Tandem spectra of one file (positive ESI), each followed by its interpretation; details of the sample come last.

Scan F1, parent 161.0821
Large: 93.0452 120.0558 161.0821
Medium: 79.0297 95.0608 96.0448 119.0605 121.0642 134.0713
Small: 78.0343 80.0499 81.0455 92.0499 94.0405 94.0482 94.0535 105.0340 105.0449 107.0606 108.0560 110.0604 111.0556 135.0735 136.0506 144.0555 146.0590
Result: Ion formula C8H9N4+; adduct and structure open. (p = 0.97). tR 0.1 min.
Fragment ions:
- m/z 161.0821 C8H9N4+ (precursor)
- m/z 134.0713 C7H8N3+ loss of HCN
- m/z 121.0642 C6H7N3+•
- m/z 120.0558 C6H6N3+ loss of C2H3N
- m/z 119.0605 C7H7N2+ loss of CH2N2
- m/z 108.0560 C5H6N3+ loss of C3H3N
- m/z 107.0606 C6H7N2+ loss of C2H2N2
- m/z 95.0608 C5H7N2+ loss of C3H2N2
- m/z 94.0405 C4H4N3+ loss of C4H5N
- m/z 93.0452 C5H5N2+ loss of C3H4N2
- m/z 92.0499 C6H6N+ loss of C2H3N3
- m/z 79.0297 C4H3N2+ loss of C4H6N2

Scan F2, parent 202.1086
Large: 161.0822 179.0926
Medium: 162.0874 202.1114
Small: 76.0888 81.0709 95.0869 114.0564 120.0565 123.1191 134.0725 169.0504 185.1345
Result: Ion formula C10H12N5+; adduct and structure open. (p = 0.99). tR 0.1 min.
Fragment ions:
- m/z 202.1114 C10H12N5+ (precursor)
- m/z 161.0822 C8H9N4+ loss of C2H3N
- m/z 120.0565 C6H6N3+ loss of C4H6N2

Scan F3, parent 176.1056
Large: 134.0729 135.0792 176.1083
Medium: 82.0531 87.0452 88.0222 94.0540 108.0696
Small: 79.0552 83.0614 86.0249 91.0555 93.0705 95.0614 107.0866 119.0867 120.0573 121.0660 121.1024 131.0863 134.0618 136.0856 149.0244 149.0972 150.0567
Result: Unassigned. tR 0.1 min.

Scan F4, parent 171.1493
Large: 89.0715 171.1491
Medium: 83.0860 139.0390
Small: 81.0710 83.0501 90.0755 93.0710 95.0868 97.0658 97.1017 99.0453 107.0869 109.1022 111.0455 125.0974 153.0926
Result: Likely formula C9H18N2O ([M+H]+, ion C9H19N2O+). (p = 0.91). tR 0.2 min.
Ranked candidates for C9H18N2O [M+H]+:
- 3-Cyclohexyl-1,1-dimethylurea, CN(C)C(=O)NC1CCCCC1, p=0.25
- 1-Cyclohexyl-3-ethylurea, CCNC(=O)NC1CCCCC1, p=0.05
- none of these, p=0.70
Fragment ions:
- m/z 171.1491 C9H19N2O+ (precursor)
- m/z 97.1017 C7H13+ loss of C2H6N2O
- m/z 97.0658 C6H9O+ loss of C3H10N2
- m/z 89.0715 C3H9N2O+ loss of C6H10
- m/z 83.0860 C6H11+ loss of C3H8N2O

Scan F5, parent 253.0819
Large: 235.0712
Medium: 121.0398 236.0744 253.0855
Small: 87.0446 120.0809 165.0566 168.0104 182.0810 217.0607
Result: Likely formula C11H12N2O5 ([M+H]+, ion C11H13N2O5+). (p = 0.91). tR 0.6 min.
Ranked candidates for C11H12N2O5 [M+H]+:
- O=C(O)CCCC(=O)Nc1ncccc1C(=O)O (in silico), p=0.15
- none of these, p=0.85
Fragment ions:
- m/z 235.0712 C11H11N2O4+ loss of H2O
- m/z 217.0607 C11H9N2O3+ loss of 2 H2O
- m/z 182.0810 C9H12NO3+ loss of C2HNO2
- m/z 121.0398 C6H5N2O+
- m/z 120.0809 C8H10N+
- m/z 87.0446 C4H7O2+

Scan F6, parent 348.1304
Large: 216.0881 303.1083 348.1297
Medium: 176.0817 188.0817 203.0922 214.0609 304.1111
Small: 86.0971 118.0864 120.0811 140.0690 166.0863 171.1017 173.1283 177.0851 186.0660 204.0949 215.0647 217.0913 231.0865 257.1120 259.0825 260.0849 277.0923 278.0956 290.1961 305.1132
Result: [M+H]+ of C15H17N5O5: Kinetin Riboside, OCC1OC(n2cnc3c(NCc4ccco4)ncnc32)C(O)C1O, or an isomer much like it. (p = 0.91). tR 0.6 min.
Ranked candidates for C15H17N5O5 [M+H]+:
- Kinetin Riboside, OCC1OC(n2cnc3c(NCc4ccco4)ncnc32)C(O)C1O, p=0.48
- CC#Cc1nc(N)c2c(C(N)=O)cn(C3OC(CO)C(O)C3O)c2n1, p=0.06
- none of these, p=0.46
Fragment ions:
- m/z 348.1297 C15H18N5O5+ (precursor)
- m/z 303.1083 C14H15N4O4+ loss of CH3NO
- m/z 259.0825 C12H11N4O3+ loss of C3H7NO2
- m/z 216.0881 C10H10N5O+
- m/z 214.0609 C11H8N3O2+
- m/z 188.0817 C10H10N3O+
- m/z 176.0817 C9H10N3O+
- m/z 171.1017 C9H15O3+
- m/z 120.0811 C8H10N+
- m/z 118.0864 C5H12NO2+
- m/z 86.0971 C5H12N+

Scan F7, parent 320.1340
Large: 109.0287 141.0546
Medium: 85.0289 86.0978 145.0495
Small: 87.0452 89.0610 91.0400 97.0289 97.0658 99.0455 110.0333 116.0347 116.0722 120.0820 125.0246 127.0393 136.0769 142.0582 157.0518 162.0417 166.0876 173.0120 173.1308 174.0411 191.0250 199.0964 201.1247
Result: Likely formula C13H18O8 ([M+NH4]+, ion C13H22NO8+). Class: Organooxygen compounds. (p = 0.96). tR 0.6 min.
Ranked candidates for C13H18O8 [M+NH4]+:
- Methoxybenzenediol + O-Hex, COc1cc(O)ccc1OC1OC(CO)C(O)C(O)C1O, p=0.26
- COc1cc(O)cc(OC2OC(CO)C(O)C(O)C2O)c1, p=0.13
- Tachioside, COc1cc(OC2OC(CO)C(O)C(O)C2O)ccc1O, p=0.12
- COc1ccc(O)c(OC2OC(CO)C(O)C(O)C2O)c1, p=0.07
- COc1c(O)cccc1OC1OC(CO)C(O)C(O)C1O, p=0.06
- none of these, p=0.36
Fragment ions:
- m/z 199.0964 C10H15O4+
- m/z 145.0495 C6H9O4+
- m/z 141.0546 C7H9O3+
- m/z 127.0393 C6H7O3+
- m/z 109.0287 C6H5O2+
- m/z 97.0289 C5H5O2+
- m/z 85.0289 C4H5O2+

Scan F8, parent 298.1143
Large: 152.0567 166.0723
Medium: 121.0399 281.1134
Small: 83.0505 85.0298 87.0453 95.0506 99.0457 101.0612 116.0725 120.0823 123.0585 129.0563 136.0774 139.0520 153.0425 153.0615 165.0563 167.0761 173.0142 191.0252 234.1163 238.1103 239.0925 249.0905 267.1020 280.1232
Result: Ion formula C11H16N5O5+; adduct and structure open. (p = 0.99). tR 0.6 min.
Fragment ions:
- m/z 281.1134 C11H15N5O4+•
- m/z 166.0723 C6H8N5O+
- m/z 152.0567 C5H6N5O+
- m/z 121.0399 C6H5N2O+

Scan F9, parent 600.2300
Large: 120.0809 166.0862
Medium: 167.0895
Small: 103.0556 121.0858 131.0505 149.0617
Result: Unknown. tR 0.6 min.

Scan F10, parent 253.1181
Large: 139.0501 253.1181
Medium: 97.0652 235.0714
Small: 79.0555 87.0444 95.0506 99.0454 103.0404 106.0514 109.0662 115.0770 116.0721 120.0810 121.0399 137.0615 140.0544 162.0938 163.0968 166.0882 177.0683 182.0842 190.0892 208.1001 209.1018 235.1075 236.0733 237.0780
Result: Likely formula C12H16N2O4 ([M+H]+, ion C12H17N2O4+). (p = 0.96). tR 0.6 min.
Fragment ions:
- m/z 253.1181 C12H17N2O4+ (precursor)
- m/z 235.1075 C12H15N2O3+ loss of H2O
- m/z 139.0501 C6H7N2O2+
- m/z 121.0399 C6H5N2O+
- m/z 120.0810 C8H10N+
- m/z 97.0652 C6H9O+
- m/z 87.0444 C4H7O2+

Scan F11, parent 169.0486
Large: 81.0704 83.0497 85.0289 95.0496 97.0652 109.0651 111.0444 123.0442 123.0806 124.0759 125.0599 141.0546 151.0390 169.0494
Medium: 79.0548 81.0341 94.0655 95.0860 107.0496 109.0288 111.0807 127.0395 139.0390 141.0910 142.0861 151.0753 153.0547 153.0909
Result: Ion formula C8H9O4+; adduct and structure open. (p = 1.00). tR 0.6 min.
Fragment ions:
- m/z 169.0494 C8H9O4+ (precursor)
- m/z 151.0390 C8H7O3+ loss of H2O
- m/z 141.0546 C7H9O3+ loss of CO
- m/z 139.0390 C7H7O3+ loss of CH2O
- m/z 127.0395 C6H7O3+ loss of C2H2O
- m/z 125.0599 C7H9O2+ loss of CO2
- m/z 123.0442 C7H7O2+ loss of CH2O2
- m/z 111.0444 C6H7O2+ loss of C2H2O2
- m/z 109.0288 C6H5O2+ loss of C2H4O2
- m/z 107.0496 C7H7O+ loss of CH2O3
- m/z 97.0652 C6H9O+ loss of C2O3
- m/z 95.0496 C6H7O+ loss of C2H2O3
- m/z 85.0289 C4H5O2+ loss of C4H4O2
- m/z 83.0497 C5H7O+ loss of C3H2O3
- m/z 81.0704 C6H9+ loss of C2O4
- m/z 81.0341 C5H5O+ loss of C3H4O3
- m/z 79.0548 C6H7+ loss of C2H2O4

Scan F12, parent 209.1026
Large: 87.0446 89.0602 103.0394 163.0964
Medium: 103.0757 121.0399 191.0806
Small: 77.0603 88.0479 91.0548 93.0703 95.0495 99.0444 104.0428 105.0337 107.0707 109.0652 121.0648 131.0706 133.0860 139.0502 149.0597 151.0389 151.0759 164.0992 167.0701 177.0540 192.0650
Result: Ion formula C8H17O6+; adduct and structure open. (p = 0.97). tR 0.7 min.
Fragment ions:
- m/z 163.0964 C7H15O4+ loss of CH2O2
- m/z 107.0707 C4H11O3+
- m/z 103.0757 C5H11O2+
- m/z 103.0394 C4H7O3+
- m/z 95.0495 C6H7O+
- m/z 89.0602 C4H9O2+
- m/z 87.0446 C4H7O2+
- m/z 77.0603 C3H9O2+

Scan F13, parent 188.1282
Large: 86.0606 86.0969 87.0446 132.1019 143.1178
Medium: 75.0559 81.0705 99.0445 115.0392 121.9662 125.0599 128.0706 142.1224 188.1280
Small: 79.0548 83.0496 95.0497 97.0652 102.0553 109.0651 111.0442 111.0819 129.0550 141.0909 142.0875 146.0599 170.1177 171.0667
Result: Ion formula C9H18NO3+; adduct and structure open. Class: Carboxylic acids and derivatives. (p = 1.00). tR 0.7 min.
Fragment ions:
- m/z 188.1280 C9H18NO3+ (precursor)
- m/z 170.1177 C9H16NO2+ loss of H2O
- m/z 142.1224 C8H16NO+ loss of CH2O2
- m/z 142.0875 C7H12NO2+ loss of C2H6O
- m/z 141.0909 C8H13O2+ loss of CH5NO
- m/z 132.1019 C6H14NO2+ loss of C3H4O
- m/z 129.0550 C6H9O3+ loss of C3H9N
- m/z 128.0706 C6H10NO2+ loss of C3H8O
- m/z 125.0599 C7H9O2+ loss of C2H9NO
- m/z 115.0392 C5H7O3+ loss of C4H11N
- m/z 111.0442 C6H7O2+ loss of C3H11NO
- m/z 109.0651 C7H9O+ loss of C2H9NO2
- m/z 102.0553 C4H8NO2+ loss of C5H10O
- m/z 99.0445 C5H7O2+ loss of C4H11NO
- m/z 97.0652 C6H9O+ loss of C3H9NO2
- m/z 95.0497 C6H7O+ loss of C3H11NO2
- m/z 87.0446 C4H7O2+
- m/z 86.0969 C5H12N+
- m/z 86.0606 C4H8NO+
- m/z 83.0496 C5H7O+
- m/z 81.0705 C6H9+
- m/z 79.0548 C6H7+

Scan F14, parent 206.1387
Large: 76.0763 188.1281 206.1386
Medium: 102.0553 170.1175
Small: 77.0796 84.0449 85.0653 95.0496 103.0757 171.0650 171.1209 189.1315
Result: [M+H]+, C9H19NO4, CC(C)(CO)C(O)C(=O)NCCCO, Dexpanthenol [level 2]. Belongs to Lipids and lipid-like molecules > Fatty Acyls. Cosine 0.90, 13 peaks. tR 0.7 min.
Fragment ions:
- m/z 206.1386 C9H20NO4+ (precursor)
- m/z 188.1281 C9H18NO3+ loss of H2O
- m/z 170.1175 C9H16NO2+ loss of 2 H2O
- m/z 103.0757 C5H11O2+ (piece *C(O)C(C)(C)CO)
- m/z 102.0553 C4H8NO2+ (piece *C(=O)NCCCO)
- m/z 95.0496 C6H7O+
- m/z 85.0653 C5H9O+
- m/z 84.0449 C4H6NO+
- m/z 76.0763 C3H10NO+

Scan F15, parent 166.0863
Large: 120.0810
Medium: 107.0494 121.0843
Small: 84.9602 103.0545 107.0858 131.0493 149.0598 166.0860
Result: Ion formula C9H12NO2+; adduct and structure open. Class: Carboxylic acids and derivatives. (p = 1.00). tR 0.7 min.
Fragment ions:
- m/z 166.0860 C9H12NO2+ (precursor)
- m/z 120.0810 C8H10N+ loss of CH2O2
- m/z 107.0494 C7H7O+ loss of C2H5NO

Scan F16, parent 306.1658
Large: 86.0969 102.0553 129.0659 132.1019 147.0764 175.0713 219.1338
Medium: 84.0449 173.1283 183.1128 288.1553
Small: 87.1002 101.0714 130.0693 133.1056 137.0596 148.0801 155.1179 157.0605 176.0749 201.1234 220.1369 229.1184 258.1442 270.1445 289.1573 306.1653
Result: Likely formula C12H23N3O6 ([M+H]+, ion C12H24N3O6+). Class: Polypeptides. (p = 0.98). tR 0.7 min.
Ranked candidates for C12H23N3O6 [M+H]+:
- Ser-Ser-Leu, CC(C)CC(NC(=O)C(CO)NC(=O)C(N)CO)C(=O)O, p=0.49
- Ser-Ser-Ile, CCC(C)C(NC(=O)C(CO)NC(=O)C(N)CO)C(=O)O, p=0.10
- none of these, p=0.41
Fragment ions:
- m/z 306.1653 C12H24N3O6+ (precursor)
- m/z 288.1553 C12H22N3O5+ loss of H2O
- m/z 270.1445 C12H20N3O4+ loss of 2 H2O
- m/z 229.1184 C10H17N2O4+ loss of C2H7NO2
- m/z 219.1338 C9H19N2O4+ loss of C3H5NO2
- m/z 201.1234 C9H17N2O3+
- m/z 183.1128 C9H15N2O2+
- m/z 175.0713 C6H11N2O4+
- m/z 173.1283 C8H17N2O2+
- m/z 157.0605 C6H9N2O3+
- m/z 155.1179 C8H15N2O+
- m/z 147.0764 C5H11N2O3+
- m/z 132.1019 C6H14NO2+
- m/z 129.0659 C5H9N2O2+
- m/z 102.0553 C4H8NO2+
- m/z 101.0714 C4H9N2O+
- m/z 86.0969 C5H12N+
- m/z 84.0449 C4H6NO+

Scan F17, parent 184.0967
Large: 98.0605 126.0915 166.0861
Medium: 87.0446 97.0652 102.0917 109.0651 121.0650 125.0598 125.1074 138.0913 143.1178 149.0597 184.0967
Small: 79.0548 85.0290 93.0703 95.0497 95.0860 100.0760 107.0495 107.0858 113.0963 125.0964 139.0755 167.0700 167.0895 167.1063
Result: Ion formula C9H14NO3+; adduct and structure open. (p = 0.99). tR 0.8 min.
Fragment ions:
- m/z 184.0967 C9H14NO3+ (precursor)
- m/z 167.0700 C9H11O3+ loss of NH3
- m/z 166.0861 C9H12NO2+ loss of H2O
- m/z 149.0597 C9H9O2+ loss of H2O + NH3
- m/z 139.0755 C8H11O2+ loss of CH3NO
- m/z 138.0913 C8H12NO+ loss of CH2O2
- m/z 126.0915 C7H12NO+ loss of C2H2O2
- m/z 125.0964 C8H13O+ loss of CHNO2
- m/z 125.0598 C7H9O2+ loss of C2H5NO
- m/z 121.0650 C8H9O+ loss of CH5NO2
- m/z 113.0963 C7H13O+ loss of C2HNO2
- m/z 109.0651 C7H9O+ loss of C2H5NO2
- m/z 107.0858 C8H11+ loss of CH3NO3
- m/z 107.0495 C7H7O+ loss of C2H7NO2
- m/z 102.0917 C5H12NO+ loss of C4H2O2
- m/z 100.0760 C5H10NO+ loss of C4H4O2
- m/z 98.0605 C5H8NO+ loss of C4H6O2
- m/z 97.0652 C6H9O+ loss of C3H5NO2
- m/z 95.0860 C7H11+ loss of C2H3NO3
- m/z 95.0497 C6H7O+ loss of C3H7NO2
- m/z 93.0703 C7H9+ loss of C2H5NO3
- m/z 87.0446 C4H7O2+ loss of C5H7NO
- m/z 85.0290 C4H5O2+ loss of C5H9NO
- m/z 79.0548 C6H7+

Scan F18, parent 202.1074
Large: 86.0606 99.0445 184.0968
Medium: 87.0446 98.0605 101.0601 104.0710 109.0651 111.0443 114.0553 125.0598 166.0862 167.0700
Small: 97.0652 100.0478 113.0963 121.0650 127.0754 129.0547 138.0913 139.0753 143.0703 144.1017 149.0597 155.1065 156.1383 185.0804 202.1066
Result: Ion formula C9H16NO4+; adduct and structure open. May be an in-source fragment. (p = 1.00). tR 0.8 min.
Fragment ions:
- m/z 202.1066 C9H16NO4+ (precursor)
- m/z 185.0804 C9H13O4+ loss of NH3
- m/z 184.0968 C9H14NO3+ loss of H2O
- m/z 167.0700 C9H11O3+ loss of H2O + NH3
- m/z 166.0862 C9H12NO2+ loss of 2 H2O
- m/z 149.0597 C9H9O2+ loss of 2 H2O + NH3
- m/z 144.1017 C7H14NO2+ loss of C2H2O2
- m/z 143.0703 C7H11O3+ loss of C2H5NO
- m/z 139.0753 C8H11O2+ loss of CH5NO2
- m/z 138.0913 C8H12NO+ loss of CH2O2 + H2O
- m/z 129.0547 C6H9O3+ loss of C3H7NO
- m/z 127.0754 C7H11O2+ loss of C2H5NO2
- m/z 125.0598 C7H9O2+ loss of C2H7NO2
- m/z 121.0650 C8H9O+ loss of CH7NO3
- m/z 114.0553 C5H8NO2+ loss of C4H8O2
- m/z 113.0963 C7H13O+ loss of C2H3NO3
- m/z 111.0443 C6H7O2+ loss of C3H9NO2
- m/z 109.0651 C7H9O+ loss of C2H7NO3
- m/z 104.0710 C4H10NO2+ loss of C5H6O2
- m/z 101.0601 C5H9O2+
- m/z 99.0445 C5H7O2+
- m/z 98.0605 C5H8NO+
- m/z 97.0652 C6H9O+
- m/z 87.0446 C4H7O2+
- m/z 86.0606 C4H8NO+

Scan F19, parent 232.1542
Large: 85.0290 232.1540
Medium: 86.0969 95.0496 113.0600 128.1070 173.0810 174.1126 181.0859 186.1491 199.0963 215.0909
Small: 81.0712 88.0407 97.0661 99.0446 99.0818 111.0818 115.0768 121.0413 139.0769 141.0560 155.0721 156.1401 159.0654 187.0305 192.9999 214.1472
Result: acylcarnitine; CAR 4:0; C11H21NO4; [M+H]+. tR 0.8 min.
Fragment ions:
- m/z 232.1540 C11H22NO4+ (precursor)
- m/z 186.1491 C10H20NO2+ loss of CH2O2
- m/z 174.1126 C8H16NO3+ loss of C3H6O
- m/z 173.0810 C8H13O4+ loss of C3H9N
- m/z 159.0654 C7H11O4+ loss of C4H11N
- m/z 128.1070 C7H14NO+
- m/z 113.0600 C6H9O2+
- m/z 99.0446 C5H7O2+
- m/z 95.0496 C6H7O+
- m/z 86.0969 C5H12N+
- m/z 85.0290 C4H5O2+

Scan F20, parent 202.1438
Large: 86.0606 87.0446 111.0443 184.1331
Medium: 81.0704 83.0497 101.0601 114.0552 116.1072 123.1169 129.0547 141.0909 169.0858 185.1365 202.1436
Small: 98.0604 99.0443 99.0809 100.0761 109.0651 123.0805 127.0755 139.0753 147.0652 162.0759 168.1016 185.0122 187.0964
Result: Likely formula C10H19NO3 ([M+H]+, ion C10H20NO3+). (p = 0.89). tR 0.9 min.
Fragment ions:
- m/z 202.1436 C10H20NO3+ (precursor)
- m/z 184.1331 C10H18NO2+ loss of H2O
- m/z 168.1016 C9H14NO2+ loss of CH6O
- m/z 141.0909 C8H13O2+ loss of C2H7NO
- m/z 139.0753 C8H11O2+ loss of C2H9NO
- m/z 129.0547 C6H9O3+ loss of C4H11N
- m/z 127.0755 C7H11O2+ loss of C3H9NO
- m/z 123.1169 C9H15+ loss of CH5NO3
- m/z 123.0805 C8H11O+ loss of C2H9NO2
- m/z 116.1072 C6H14NO+ loss of C4H6O2
- m/z 114.0552 C5H8NO2+ loss of C5H12O
- m/z 111.0443 C6H7O2+ loss of C4H13NO
- m/z 109.0651 C7H9O+ loss of C3H11NO2
- m/z 101.0601 C5H9O2+
- m/z 100.0761 C5H10NO+
- m/z 99.0809 C6H11O+
- m/z 99.0443 C5H7O2+
- m/z 98.0604 C5H8NO+
- m/z 87.0446 C4H7O2+
- m/z 86.0606 C4H8NO+
- m/z 83.0497 C5H7O+
- m/z 81.0704 C6H9+

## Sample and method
Source given for the study: environmental samples
MS platform: Q Exactive
Study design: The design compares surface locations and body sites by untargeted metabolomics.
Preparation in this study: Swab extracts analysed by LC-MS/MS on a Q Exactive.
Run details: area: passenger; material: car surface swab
Title: MS Human habitat Group 3
Repository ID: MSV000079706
